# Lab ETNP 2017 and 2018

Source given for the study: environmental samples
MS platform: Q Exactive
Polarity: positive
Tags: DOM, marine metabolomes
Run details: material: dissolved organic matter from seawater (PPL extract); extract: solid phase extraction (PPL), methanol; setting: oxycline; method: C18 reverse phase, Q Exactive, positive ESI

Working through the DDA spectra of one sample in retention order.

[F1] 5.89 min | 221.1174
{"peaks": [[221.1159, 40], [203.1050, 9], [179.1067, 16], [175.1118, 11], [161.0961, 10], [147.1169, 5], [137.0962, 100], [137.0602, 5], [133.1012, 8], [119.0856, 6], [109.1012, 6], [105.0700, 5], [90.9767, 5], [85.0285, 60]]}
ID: The ion is C13H17O3+.
Fragment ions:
  85.0285 C4H5O2+
  105.0700 C8H9+
  109.1012 C8H13+
  119.0856 C9H11+
  133.1012 C10H13+
  137.0602 C8H9O2+
  137.0962 C9H13O+
  147.1169 C11H15+
  161.0961 C11H13O+
  175.1118 C12H15O+
  179.1067 C11H15O2+
  221.1159 C13H17O3+ precursor

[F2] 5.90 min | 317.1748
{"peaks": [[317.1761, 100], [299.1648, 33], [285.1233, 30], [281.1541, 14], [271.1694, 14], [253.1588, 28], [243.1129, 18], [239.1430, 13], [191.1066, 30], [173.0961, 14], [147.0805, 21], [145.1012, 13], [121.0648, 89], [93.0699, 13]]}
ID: The ion is C19H25O4+.
Fragment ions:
  93.0699 C7H9+
  121.0648 C8H9O+
  145.1012 C11H13+
  147.0805 C10H11O+
  173.0961 C12H13O+
  191.1066 C12H15O2+
  239.1430 C17H19O+
  253.1588 C18H21O+
  271.1694 C18H23O2+
  281.1541 C19H21O2+
  299.1648 C19H23O3+
  317.1761 C19H25O4+ precursor

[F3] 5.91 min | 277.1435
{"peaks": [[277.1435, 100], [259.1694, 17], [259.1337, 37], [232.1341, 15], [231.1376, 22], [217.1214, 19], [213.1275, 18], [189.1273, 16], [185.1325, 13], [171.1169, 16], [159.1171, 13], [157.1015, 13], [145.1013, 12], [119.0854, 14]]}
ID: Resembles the [M+H]+ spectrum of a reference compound (CC(C(=O)O)=C1CCC2(C)CCC(=O)C(C)C2C1=O, m/z 265.1434); the precursor differs by +C. So [M+H]+ of C16H20O4. Treat the relationship as a lead only.
Fragment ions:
  119.0854 C9H11+
  145.1013 C11H13+
  157.1015 C12H13+
  159.1171 C12H15+
  171.1169 C13H15+
  185.1325 C14H17+
  189.1273 C13H17O+
  213.1275 C15H17O+
  217.1214 C14H17O2+
  231.1376 C15H19O2+
  259.1337 C16H19O3+
  277.1435 C16H21O4+ precursor

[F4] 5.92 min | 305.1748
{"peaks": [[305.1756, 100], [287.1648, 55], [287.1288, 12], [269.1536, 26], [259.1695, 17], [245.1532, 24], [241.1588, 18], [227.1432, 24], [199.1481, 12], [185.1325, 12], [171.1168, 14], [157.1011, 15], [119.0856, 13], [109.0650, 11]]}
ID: The ion is C18H25O4+.
Fragment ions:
  109.0650 C7H9O+
  119.0856 C9H11+
  157.1011 C12H13+
  171.1168 C13H15+
  185.1325 C14H17+
  199.1481 C15H19+
  227.1432 C16H19O+
  241.1588 C17H21O+
  245.1532 C16H21O2+
  259.1695 C17H23O2+
  269.1536 C18H21O2+
  287.1648 C18H23O3+
  305.1756 C18H25O4+ precursor

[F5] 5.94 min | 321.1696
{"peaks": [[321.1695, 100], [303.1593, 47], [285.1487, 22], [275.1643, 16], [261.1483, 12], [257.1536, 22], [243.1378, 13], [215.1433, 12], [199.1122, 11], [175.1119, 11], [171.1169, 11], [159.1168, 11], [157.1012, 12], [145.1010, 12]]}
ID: The ion is C18H25O5+.
Fragment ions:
  145.1010 C11H13+
  157.1012 C12H13+
  159.1168 C12H15+
  171.1169 C13H15+
  175.1119 C12H15O+
  199.1122 C14H15O+
  215.1433 C15H19O+
  243.1378 C16H19O2+
  257.1536 C17H21O2+
  261.1483 C16H21O3+
  275.1643 C17H23O3+
  285.1487 C18H21O3+
  303.1593 C18H23O4+
  321.1695 C18H25O5+ precursor

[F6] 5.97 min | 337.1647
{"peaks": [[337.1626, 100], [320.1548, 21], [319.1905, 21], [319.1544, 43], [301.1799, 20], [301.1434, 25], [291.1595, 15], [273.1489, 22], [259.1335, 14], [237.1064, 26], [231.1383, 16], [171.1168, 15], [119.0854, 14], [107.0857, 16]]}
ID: Ion C18H25O6+, likely [M+H]+ of C18H24O6; structure open.
Fragment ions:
  107.0857 C8H11+
  119.0854 C9H11+
  171.1168 C13H15+
  231.1383 C15H19O2+
  259.1335 C16H19O3+
  273.1489 C17H21O3+
  291.1595 C17H23O4+
  301.1434 C18H21O4+
  319.1544 C18H23O5+
  337.1626 C18H25O6+ precursor

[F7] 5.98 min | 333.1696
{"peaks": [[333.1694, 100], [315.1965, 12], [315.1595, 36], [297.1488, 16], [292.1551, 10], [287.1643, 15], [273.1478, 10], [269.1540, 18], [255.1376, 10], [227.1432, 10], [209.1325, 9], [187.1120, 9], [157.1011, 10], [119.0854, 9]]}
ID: The ion is C19H25O5+.
Fragment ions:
  119.0854 C9H11+
  157.1011 C12H13+
  187.1120 C13H15O+
  209.1325 C16H17+
  227.1432 C16H19O+
  255.1376 C17H19O2+
  269.1540 C18H21O2+
  273.1478 C17H21O3+
  287.1643 C18H23O3+
  297.1488 C19H21O3+
  315.1595 C19H23O4+
  333.1694 C19H25O5+ precursor

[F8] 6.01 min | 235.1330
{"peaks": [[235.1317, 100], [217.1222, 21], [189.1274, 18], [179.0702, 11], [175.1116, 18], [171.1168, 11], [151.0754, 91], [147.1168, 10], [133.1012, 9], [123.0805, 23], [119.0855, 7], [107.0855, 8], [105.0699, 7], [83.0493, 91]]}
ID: The ion is C14H19O3+.
Fragment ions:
  83.0493 C5H7O+
  105.0699 C8H9+
  107.0855 C8H11+
  119.0855 C9H11+
  123.0805 C8H11O+
  133.1012 C10H13+
  147.1168 C11H15+
  151.0754 C9H11O2+
  171.1168 C13H15+
  175.1116 C12H15O+
  179.0702 C10H11O3+
  189.1274 C13H17O+
  217.1222 C14H17O2+
  235.1317 C14H19O3+ precursor

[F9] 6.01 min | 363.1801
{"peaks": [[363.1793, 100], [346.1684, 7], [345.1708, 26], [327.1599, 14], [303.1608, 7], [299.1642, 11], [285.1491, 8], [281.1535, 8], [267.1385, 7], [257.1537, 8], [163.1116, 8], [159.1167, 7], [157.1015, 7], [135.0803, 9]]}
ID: Ion C20H27O6+, likely [M+H]+ of C20H26O6; structure open.
Fragment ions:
  135.0803 C9H11O+
  157.1015 C12H13+
  159.1167 C12H15+
  163.1116 C11H15O+
  257.1537 C17H21O2+
  267.1385 C18H19O2+
  281.1535 C19H21O2+
  285.1491 C18H21O3+
  299.1642 C19H23O3+
  327.1599 C20H23O4+
  345.1708 C20H25O5+
  363.1793 C20H27O6+ precursor

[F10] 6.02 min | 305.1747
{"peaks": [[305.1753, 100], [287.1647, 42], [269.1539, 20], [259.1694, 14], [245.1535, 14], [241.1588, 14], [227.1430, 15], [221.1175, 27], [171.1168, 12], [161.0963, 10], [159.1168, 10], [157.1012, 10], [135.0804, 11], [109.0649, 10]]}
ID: The ion is C18H25O4+.
Fragment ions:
  109.0649 C7H9O+
  135.0804 C9H11O+
  157.1012 C12H13+
  159.1168 C12H15+
  161.0963 C11H13O+
  171.1168 C13H15+
  221.1175 C13H17O3+
  227.1430 C16H19O+
  241.1588 C17H21O+
  245.1535 C16H21O2+
  259.1694 C17H23O2+
  269.1539 C18H21O2+
  287.1647 C18H23O3+
  305.1753 C18H25O4+ precursor

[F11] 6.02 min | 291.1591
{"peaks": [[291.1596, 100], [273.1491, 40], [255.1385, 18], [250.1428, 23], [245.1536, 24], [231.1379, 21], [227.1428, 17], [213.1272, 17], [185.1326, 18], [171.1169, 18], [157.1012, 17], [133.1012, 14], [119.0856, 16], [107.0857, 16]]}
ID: The ion is C17H23O4+.
Fragment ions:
  107.0857 C8H11+
  119.0856 C9H11+
  133.1012 C10H13+
  157.1012 C12H13+
  171.1169 C13H15+
  185.1326 C14H17+
  213.1272 C15H17O+
  227.1428 C16H19O+
  231.1379 C15H19O2+
  245.1536 C16H21O2+
  255.1385 C17H19O2+
  273.1491 C17H21O3+
  291.1596 C17H23O4+ precursor

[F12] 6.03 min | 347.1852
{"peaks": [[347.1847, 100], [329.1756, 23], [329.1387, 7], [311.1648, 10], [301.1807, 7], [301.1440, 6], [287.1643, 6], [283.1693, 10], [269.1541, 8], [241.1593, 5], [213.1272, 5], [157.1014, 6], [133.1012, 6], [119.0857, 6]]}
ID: The ion is C20H27O5+.
Fragment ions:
  119.0857 C9H11+
  133.1012 C10H13+
  157.1014 C12H13+
  213.1272 C15H17O+
  241.1593 C17H21O+
  269.1541 C18H21O2+
  283.1693 C19H23O2+
  287.1643 C18H23O3+
  301.1440 C18H21O4+
  301.1807 C19H25O3+
  311.1648 C20H23O3+
  329.1756 C20H25O4+
  347.1847 C20H27O5+ precursor

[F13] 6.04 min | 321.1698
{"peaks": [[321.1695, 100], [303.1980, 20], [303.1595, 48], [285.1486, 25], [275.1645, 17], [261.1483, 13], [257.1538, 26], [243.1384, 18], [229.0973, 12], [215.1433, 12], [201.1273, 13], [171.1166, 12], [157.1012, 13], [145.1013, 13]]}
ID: The ion is C18H25O5+.
Fragment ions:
  145.1013 C11H13+
  157.1012 C12H13+
  171.1166 C13H15+
  201.1273 C14H17O+
  215.1433 C15H19O+
  243.1384 C16H19O2+
  257.1538 C17H21O2+
  261.1483 C16H21O3+
  275.1645 C17H23O3+
  285.1486 C18H21O3+
  303.1595 C18H23O4+
  321.1695 C18H25O5+ precursor

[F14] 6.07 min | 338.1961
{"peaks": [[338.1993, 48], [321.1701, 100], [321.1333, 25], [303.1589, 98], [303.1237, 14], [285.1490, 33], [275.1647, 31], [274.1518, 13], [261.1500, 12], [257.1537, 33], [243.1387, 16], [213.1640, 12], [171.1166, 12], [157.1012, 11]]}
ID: Ion C18H28NO5+, likely [M+NH4]+ of C18H24O5; structure open.
Fragment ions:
  157.1012 C12H13+
  171.1166 C13H15+
  213.1640 C16H21+
  243.1387 C16H19O2+
  257.1537 C17H21O2+
  275.1647 C17H23O3+
  285.1490 C18H21O3+
  303.1589 C18H23O4+
  321.1701 C18H25O5+
  338.1993 C18H28NO5+ precursor

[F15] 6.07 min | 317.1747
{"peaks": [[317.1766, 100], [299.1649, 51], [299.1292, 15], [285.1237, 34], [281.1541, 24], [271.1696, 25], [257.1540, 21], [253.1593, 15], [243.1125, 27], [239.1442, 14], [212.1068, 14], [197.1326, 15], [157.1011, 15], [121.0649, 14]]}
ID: The ion is C19H25O4+.
Fragment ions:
  121.0649 C8H9O+
  157.1011 C12H13+
  197.1326 C15H17+
  239.1442 C17H19O+
  253.1593 C18H21O+
  257.1540 C17H21O2+
  271.1696 C18H23O2+
  281.1541 C19H21O2+
  299.1649 C19H23O3+
  317.1766 C19H25O4+ precursor

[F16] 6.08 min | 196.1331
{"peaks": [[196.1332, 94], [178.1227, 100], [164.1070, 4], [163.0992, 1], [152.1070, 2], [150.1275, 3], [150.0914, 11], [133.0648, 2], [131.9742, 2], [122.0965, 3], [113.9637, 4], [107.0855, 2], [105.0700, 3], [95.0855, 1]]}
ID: The ion is C11H18NO2+.
Fragment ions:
  150.0914 C9H12NO+
  178.1227 C11H16NO+
  196.1332 C11H18NO2+ precursor

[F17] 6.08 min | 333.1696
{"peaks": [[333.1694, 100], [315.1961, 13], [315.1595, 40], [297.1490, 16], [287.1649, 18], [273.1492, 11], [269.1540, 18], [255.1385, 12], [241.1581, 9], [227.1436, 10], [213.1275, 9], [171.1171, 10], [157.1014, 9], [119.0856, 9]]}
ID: The ion is C19H25O5+.
Fragment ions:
  119.0856 C9H11+
  157.1014 C12H13+
  171.1171 C13H15+
  213.1275 C15H17O+
  227.1436 C16H19O+
  241.1581 C17H21O+
  255.1385 C17H19O2+
  269.1540 C18H21O2+
  273.1492 C17H21O3+
  287.1649 C18H23O3+
  297.1490 C19H21O3+
  315.1595 C19H23O4+
  333.1694 C19H25O5+ precursor

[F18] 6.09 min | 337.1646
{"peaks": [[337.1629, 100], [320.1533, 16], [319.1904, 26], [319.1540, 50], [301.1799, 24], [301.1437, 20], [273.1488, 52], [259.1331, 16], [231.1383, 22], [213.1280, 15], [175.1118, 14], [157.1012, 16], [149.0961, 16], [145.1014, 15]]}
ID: Ion C18H25O6+, likely [M+H]+ of C18H24O6; structure open.
Fragment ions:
  145.1014 C11H13+
  149.0961 C10H13O+
  157.1012 C12H13+
  175.1118 C12H15O+
  213.1280 C15H17O+
  231.1383 C15H19O2+
  259.1331 C16H19O3+
  273.1488 C17H21O3+
  301.1437 C18H21O4+
  319.1540 C18H23O5+
  337.1629 C18H25O6+ precursor

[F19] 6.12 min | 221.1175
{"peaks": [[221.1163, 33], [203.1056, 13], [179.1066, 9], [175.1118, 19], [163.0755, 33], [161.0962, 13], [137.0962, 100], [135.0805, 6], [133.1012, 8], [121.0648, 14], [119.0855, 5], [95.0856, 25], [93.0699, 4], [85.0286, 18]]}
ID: The ion is C13H17O3+.
Fragment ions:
  85.0286 C4H5O2+
  93.0699 C7H9+
  95.0856 C7H11+
  119.0855 C9H11+
  121.0648 C8H9O+
  133.1012 C10H13+
  135.0805 C9H11O+
  137.0962 C9H13O+
  161.0962 C11H13O+
  163.0755 C10H11O2+
  175.1118 C12H15O+
  179.1066 C11H15O2+
  221.1163 C13H17O3+ precursor

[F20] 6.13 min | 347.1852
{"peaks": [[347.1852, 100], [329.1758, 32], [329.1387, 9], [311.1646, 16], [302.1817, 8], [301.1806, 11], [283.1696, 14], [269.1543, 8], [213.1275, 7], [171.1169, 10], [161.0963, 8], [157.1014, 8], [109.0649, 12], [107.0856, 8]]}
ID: The ion is C20H27O5+.
Fragment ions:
  107.0856 C8H11+
  109.0649 C7H9O+
  157.1014 C12H13+
  161.0963 C11H13O+
  171.1169 C13H15+
  213.1275 C15H17O+
  269.1543 C18H21O2+
  283.1696 C19H23O2+
  301.1806 C19H25O3+
  311.1646 C20H23O3+
  329.1758 C20H25O4+
  347.1852 C20H27O5+ precursor
